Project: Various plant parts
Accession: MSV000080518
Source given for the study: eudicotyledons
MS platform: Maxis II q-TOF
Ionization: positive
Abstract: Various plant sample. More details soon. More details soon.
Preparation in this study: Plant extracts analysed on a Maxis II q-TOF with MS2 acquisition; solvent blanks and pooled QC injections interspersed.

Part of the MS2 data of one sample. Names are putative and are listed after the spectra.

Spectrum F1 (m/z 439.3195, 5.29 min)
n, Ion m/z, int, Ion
1, 201.1268, 999, C14H17O+
2, 202.1344, 84, 
3, 203.1439, 88, 
4, 205.1577, 65, C14H21O+
5, 207.1751, 62, 
6, 215.1430, 763, C15H19O+
7, 216.1465, 86, 
8, 421.3073, 272, C29H41O2+ (loss of H2O)
9, 422.3109, 91, 
10, 439.3147, 225, C29H43O3+ (precursor)
Spectrum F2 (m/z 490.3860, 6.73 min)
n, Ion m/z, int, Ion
1, 189.1638, 198, C14H21+
2, 205.1604, 281, 
3, 373.2713, 197, C24H37O3+ (loss of C6H15NO)
4, 409.3469, 730, C29H45O+ (loss of CH7NO3)
5, 419.3322, 228, 
6, 437.3409, 999, C30H45O2+ (loss of 2 H2O + NH3)
7, 455.3067, 342, 
8, 455.3496, 950, C30H47O3+ (loss of H2O + NH3)
9, 456.3572, 273, C30H48O3+•
10, 473.3594, 447, C30H49O4+ (loss of NH3)
Spectrum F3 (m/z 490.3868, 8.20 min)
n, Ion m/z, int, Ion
1, 109.1015, 216, C8H13+
2, 217.1965, 96, 
3, 419.3307, 226, C30H43O+ (loss of H9NO3)
4, 437.3408, 999, C30H45O2+ (loss of 2 H2O + NH3)
5, 438.3392, 167, 
6, 455.3495, 671, C30H47O3+ (loss of H2O + NH3)
7, 456.3574, 108, C30H48O3+•
8, 472.3481, 149, 
9, 473.3602, 643, C30H49O4+ (loss of NH3)
10, 490.3932, 88, 
Spectrum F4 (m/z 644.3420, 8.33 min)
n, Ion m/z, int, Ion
1, 105.0331, 119, C7H5O+
2, 121.0997, 67, 
3, 197.1308, 70, C15H17+
4, 209.1322, 107, C16H17+
5, 265.1945, 684, C20H25+
6, 266.1970, 68, 
7, 283.2046, 373, C20H27O+
8, 325.2159, 999, C22H29O2+
9, 326.2192, 117, 
10, 343.2234, 68, 
Spectrum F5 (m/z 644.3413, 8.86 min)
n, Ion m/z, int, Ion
1, 105.0313, 64, 
2, 195.1151, 65, 
3, 209.1343, 189, 
4, 223.1505, 55, 
5, 265.1938, 773, C20H25+
6, 283.2038, 412, C20H27O+
7, 325.2155, 999, C22H29O2+
8, 325.2551, 59, 
9, 326.2200, 125, 
10, 343.2274, 84, 
Spectrum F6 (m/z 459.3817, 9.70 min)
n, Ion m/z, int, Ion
1, 149.1321, 193, 
2, 201.1640, 108, C15H21+
3, 203.1797, 106, 
4, 233.1894, 203, C16H25O+
5, 251.1969, 91, 
6, 423.3610, 999, C30H47O+ (loss of 2 H2O)
7, 424.3650, 234, 
8, 441.3718, 863, C30H49O2+ (loss of H2O)
9, 442.3769, 224, 
10, 459.3790, 409, C30H51O3+ (precursor)
Spectrum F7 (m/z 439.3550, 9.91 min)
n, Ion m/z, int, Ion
1, 95.0852, 75, C7H11+
2, 135.1161, 110, 
3, 173.1323, 73, 
4, 175.1488, 69, 
5, 189.1634, 73, C14H21+
6, 191.1784, 71, C14H23+
7, 203.1810, 89, 
8, 421.3469, 302, C30H45O+ (loss of H2O)
9, 422.3436, 108, 
10, 439.3544, 999, C30H47O2+ (precursor)
Spectrum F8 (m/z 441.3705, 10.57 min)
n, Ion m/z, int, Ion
1, 95.0851, 105, C7H11+
2, 109.0993, 142, 
3, 149.1328, 110, 
4, 161.1343, 129, 
5, 163.1491, 107, 
6, 191.1804, 128, 
7, 405.3503, 126, C30H45+ (loss of 2 H2O)
8, 423.3613, 452, C30H47O+ (loss of H2O)
9, 424.3502, 127, 
10, 441.3703, 999, C30H49O2+ (precursor)
Spectrum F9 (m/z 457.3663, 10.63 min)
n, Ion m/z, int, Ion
1, 109.0998, 64, C8H13+
2, 123.1154, 45, 
3, 193.1572, 52, C13H21O+
4, 261.1812, 74, 
5, 315.2277, 60, 
6, 421.3447, 138, C30H45O+ (loss of 2 H2O)
7, 439.3547, 999, C30H47O2+ (loss of H2O)
8, 440.3569, 193, 
9, 441.3693, 64, 
10, 457.3652, 893, C30H49O3+ (precursor)
Spectrum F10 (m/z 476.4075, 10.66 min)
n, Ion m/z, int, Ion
1, 109.1004, 79, C8H13+
2, 135.1185, 72, 
3, 191.1792, 154, C14H23+
4, 203.1787, 152, C15H23+
5, 233.1888, 178, C16H25O+
6, 423.3603, 230, C30H47O+ (loss of 2 H2O + NH3)
7, 441.3696, 999, C30H49O2+ (loss of H2O + NH3)
8, 442.3714, 195, 
9, 459.3781, 354, 
10, 476.4090, 119, C30H54NO3+ (precursor)
Spectrum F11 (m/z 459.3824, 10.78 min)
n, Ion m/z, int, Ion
1, 147.1168, 543, 
2, 161.1326, 294, 
3, 165.1275, 260, C11H17O+
4, 191.1429, 461, C13H19O+
5, 395.3662, 309, C29H47+ (loss of CH2O2 + H2O)
6, 413.3773, 631, C29H49O+ (loss of CH2O2)
7, 423.3616, 525, C30H47O+ (loss of 2 H2O)
8, 441.3720, 999, C30H49O2+ (loss of H2O)
9, 442.3753, 253, 
10, 459.3830, 407, C30H51O3+ (precursor)
Spectrum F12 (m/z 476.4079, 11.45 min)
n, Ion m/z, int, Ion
1, 135.1183, 59, 
2, 177.1640, 51, C13H21+
3, 195.1748, 49, 
4, 245.1903, 56, C17H25O+
5, 423.3606, 320, C30H47O+ (loss of 2 H2O + NH3)
6, 440.3584, 54, 
7, 441.3720, 999, C30H49O2+ (loss of H2O + NH3)
8, 442.3737, 197, 
9, 459.3506, 50, 
10, 459.3832, 88, C30H51O3+ (loss of NH3)
Spectrum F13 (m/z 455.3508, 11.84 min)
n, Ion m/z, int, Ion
1, 95.0861, 71, C7H11+
2, 123.1150, 59, 
3, 163.1471, 71, C12H19+
4, 191.1792, 79, C14H23+
5, 243.1726, 69, C17H23O+
6, 315.2669, 244, C22H35O+ (loss of C8H12O2)
7, 423.3603, 98, 
8, 437.3381, 314, C30H45O2+ (loss of H2O)
9, 438.3437, 117, 
10, 455.3488, 999, C30H47O3+ (precursor)
Spectrum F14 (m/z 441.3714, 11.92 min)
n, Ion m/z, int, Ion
1, 109.1009, 75, C8H13+
2, 187.1488, 143, 
3, 189.1637, 80, C14H21+
4, 191.1783, 77, C14H23+
5, 201.1623, 217, C15H21+
6, 203.1781, 100, C15H23+
7, 233.1889, 635, C16H25O+
8, 423.3590, 281, C30H47O+ (loss of H2O)
9, 425.3388, 210, C29H45O2+ (loss of CH4)
10, 441.3714, 999, C30H49O2+ (precursor)
Spectrum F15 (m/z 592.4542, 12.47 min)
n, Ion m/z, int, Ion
1, 135.1148, 107, 
2, 147.1160, 114, 
3, 159.1159, 78, C12H15+
4, 161.1343, 112, 
5, 163.1460, 69, 
6, 175.1464, 65, 
7, 257.2248, 93, C19H29+
8, 297.2566, 279, C22H33+
9, 395.3655, 999, C29H47+ (loss of C6H15NO6)
10, 396.3677, 168, 
Spectrum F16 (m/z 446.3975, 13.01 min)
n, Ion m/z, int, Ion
1, 109.1011, 112, C8H13+
2, 127.1111, 116, C8H15O+
3, 177.1627, 113, C13H21+
4, 215.1786, 185, C16H23+
5, 233.1901, 994, C16H25O+
6, 245.1897, 452, C17H25O+
7, 377.3198, 562, 
8, 411.3617, 516, C29H47O+ (loss of H2O + NH3)
9, 429.3701, 999, C29H49O2+ (loss of NH3)
10, 430.3736, 225, 
Spectrum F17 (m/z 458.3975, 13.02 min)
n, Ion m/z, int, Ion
1, 109.1010, 196, C8H13+
2, 149.1324, 219, 
3, 177.1619, 184, 
4, 191.1785, 181, C14H23+
5, 217.1960, 218, 
6, 405.3521, 179, 
7, 423.3613, 860, C30H47O+ (loss of H2O + NH3)
8, 424.3651, 192, 
9, 441.3704, 999, C30H49O2+ (loss of NH3)
10, 442.3759, 168, 
Spectrum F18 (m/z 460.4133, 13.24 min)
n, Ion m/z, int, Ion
1, 109.1008, 531, C8H13+
2, 121.1005, 305, 
3, 135.1164, 497, 
4, 149.1325, 546, 
5, 161.1335, 305, 
6, 175.1470, 379, 
7, 177.1628, 482, C13H21+
8, 203.1793, 419, C15H23+
9, 407.3651, 620, C30H47+ (loss of 2 H2O + NH3)
10, 425.3761, 999, C30H49O+ (loss of H2O + NH3)
Spectrum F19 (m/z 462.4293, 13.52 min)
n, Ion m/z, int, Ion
1, 109.1013, 364, C8H13+
2, 121.1012, 249, 
3, 135.1158, 456, 
4, 137.1324, 352, C10H17+
5, 149.1324, 361, 
6, 191.1796, 669, C14H23+
7, 203.1809, 251, 
8, 409.3831, 999, C30H49+ (loss of 2 H2O + NH3)
9, 410.3853, 306, 
10, 427.3950, 515, 
Spectrum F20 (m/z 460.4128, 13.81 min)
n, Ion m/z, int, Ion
1, 95.0850, 158, C7H11+
2, 109.0998, 246, C8H13+
3, 137.1315, 236, C10H17+
4, 149.1308, 155, 
5, 163.1466, 247, C12H19+
6, 191.1779, 307, C14H23+
7, 217.1956, 153, 
8, 407.3647, 272, C30H47+ (loss of 2 H2O + NH3)
9, 425.3766, 999, C30H49O+ (loss of H2O + NH3)
10, 443.3860, 525, C30H51O2+ (loss of NH3)

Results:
F1 (439.3195): Ion formula C29H43O3+; adduct and structure open.
F2 (490.3860): C30H52NO4+; most likely C30H48O4 as [M+NH4]+. No structure assigned.
Ranked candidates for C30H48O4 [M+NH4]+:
  Maslinic acid, CC1(C)CCC2(C(=O)O)CCC3(C)C(=CCC4C5(C)CC(O)C(O)C(C)(C)C5CCC43C)C2C1 7%
  Corosolic acid, CC1CCC2(C(=O)O)CCC3(C)C(=CCC4C5(C)CC(O)C(O)C(C)(C)C5CCC43C)C2C1C 3%
  none of these 90%
F3 (490.3868): C30H52NO4+; most likely C30H48O4 as [M+NH4]+. No structure assigned. (p = 0.94)
F4 (644.3420): C35H50NO10+; most likely C35H46O10 as [M+NH4]+. No structure assigned. (p = 0.91)
F5 (644.3413): C35H50NO10+; most likely C35H46O10 as [M+NH4]+. No structure assigned.
F6 (459.3817): Ion formula C30H51O3+; adduct and structure open. (p = 1.00)
F7 (439.3550): Ion formula C30H47O2+; adduct and structure open. Likely class: Prenol lipids.
F8 (441.3705): Ion formula C30H49O2+; adduct and structure open. Likely class: Prenol lipids. (p = 1.00).
Ranked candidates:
  Protopanaxatriol, CC(C)=CCCC(C)(O)C1CCC2(C)C1C(O)CC1C3(C)CCC(O)C(C)(C)C3C(O)CC12C as [M+H-2H2O]+ 5%
  allobetulone, CC1(C)CCC23CCC4(C)C(CCC5C6(C)CCC(=O)C(C)(C)C6CCC54C)C2C1OC3 as [M+H]+ 4%
  CC1=CCC2(C)C(O)CC3(C)C(CCC4C5(C)CCC(=O)C(C)(C)C5CCC43C)C2C1C as [M+H]+ 4%
  none of these 87%
F9 (457.3663): Ion formula C30H49O3+; adduct and structure open.
F10 (476.4075): C30H54NO3+; most likely C30H50O3 as [M+NH4]+. No structure assigned. (p = 0.98)
F11 (459.3824): Ion formula C30H51O3+; adduct and structure open.
F12 (476.4079): C30H54NO3+; most likely C30H50O3 as [M+NH4]+. No structure assigned. (p = 0.93)
F13 (455.3508): Ion formula C30H47O3+; adduct and structure open.
F14 (441.3714): Ion formula C30H49O2+; adduct and structure open. Likely class: Prenol lipids. (p = 1.00)
F15 (592.4542): Formula C35H58O6, ion [M+NH4]+. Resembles Stigmasterol glucoside (CCC(C=CC(C)C1CCC2C3CC=C4CC(OC5OC(CO)C(O)C(O)C5O)CCC4(C)C3CCC12C)C(C)C) but not peak for peak; possibly an isomer. (Steroids and steroid derivatives)
F16 (446.3975): Ion formula C29H52NO2+; adduct and structure open. Likely class: Steroids and steroid derivatives. (p = 0.97)
F17 (458.3975): C30H52NO2+; most likely C30H48O2 as [M+NH4]+. No structure assigned. (p = 0.98)
F18 (460.4133): C30H54NO2+; most likely C30H50O2 as [M+NH4]+. No structure assigned. Likely class: Prenol lipids. (p = 0.95).
Ranked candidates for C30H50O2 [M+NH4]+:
  diepoxysqualene, CC(=CCCC=C(C)CCC=C(C)CCC1OC1(C)C)CCC=C(C)CCC1OC1(C)C 10%
  CC(=CCCC=C(C)CCC1OC1(C)C)CCC=C(C)CCC=C(C)CCC1OC1(C)C 4%
  Lup-20(29)-ene-2alpha,3beta-diol, C=C(C)C1CCC2(C)CCC3(C)C(CCC4C5(C)CC(O)C(O)C(C)(C)C5CCC43C)C12 3%
  none of these 83%
F19 (462.4293): C30H56NO2+; most likely C30H52O2 as [M+NH4]+. No structure assigned.
F20 (460.4128): C30H54NO2+; most likely C30H50O2 as [M+NH4]+. No structure assigned. (p = 0.93)
